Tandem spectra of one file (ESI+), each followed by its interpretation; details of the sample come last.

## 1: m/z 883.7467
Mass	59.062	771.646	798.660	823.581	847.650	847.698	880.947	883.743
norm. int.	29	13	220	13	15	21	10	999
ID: The ion is C55H99N2O6+. Another ion of the same compound would help confirm this. Estimated probability 0.95. tR 9.8 min.
Peak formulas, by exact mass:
771.646: C49H87O6+ loss of C6H12N2
798.660: C50H88NO6+ loss of C5H11N
883.743: C55H99N2O6+ (precursor)

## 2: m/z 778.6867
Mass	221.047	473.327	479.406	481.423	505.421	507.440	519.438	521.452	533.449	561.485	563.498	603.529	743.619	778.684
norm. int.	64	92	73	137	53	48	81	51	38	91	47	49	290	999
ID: Precursor ion composition C48H92NO6+; no structure assigned. tR 9.8 min.
Peak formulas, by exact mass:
479.406: C30H55O4+
481.423: C30H57O4+
507.440: C32H59O4+
519.438: C33H59O4+
521.452: C33H61O4+
561.485: C36H65O4+
778.684: C48H92NO6+ (precursor)

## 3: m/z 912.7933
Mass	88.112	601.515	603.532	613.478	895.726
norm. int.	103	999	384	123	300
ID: The ion is C58H106NO6+. Likely class: Glycerolipids. Estimated probability 0.98. tR 9.8 min.
Peak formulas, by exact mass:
601.515: C39H69O4+
603.532: C39H71O4+
613.478: C39H65O5+

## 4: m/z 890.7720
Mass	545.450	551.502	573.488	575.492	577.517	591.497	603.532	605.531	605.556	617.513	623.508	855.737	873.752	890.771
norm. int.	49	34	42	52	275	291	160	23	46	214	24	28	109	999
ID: [M+NH4]+ of C55H100O7. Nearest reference: TG 52:3;O; the fit is partial. Belongs to triacylglycerol. tR 9.8 min.
Peak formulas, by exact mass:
577.517: C37H69O4+
591.497: C37H67O5+
617.513: C39H69O5+
855.737: C55H99O6+ loss of H2O + NH3
873.752: C55H101O7+ loss of NH3
890.771: C55H104NO7+ (precursor)

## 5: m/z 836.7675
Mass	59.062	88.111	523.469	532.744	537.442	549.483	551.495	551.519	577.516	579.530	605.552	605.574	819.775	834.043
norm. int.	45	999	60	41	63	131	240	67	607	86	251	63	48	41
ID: The ion is C52H102NO6+. Likely class: Glycerolipids. Estimated probability 0.99. tR 9.9 min.
Peak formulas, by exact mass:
523.469: C33H63O4+
549.483: C35H65O4+
577.516: C37H69O4+
579.530: C37H71O4+
605.552: C39H73O4+

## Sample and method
Source: Homo sapiens
Material: plasma
Project: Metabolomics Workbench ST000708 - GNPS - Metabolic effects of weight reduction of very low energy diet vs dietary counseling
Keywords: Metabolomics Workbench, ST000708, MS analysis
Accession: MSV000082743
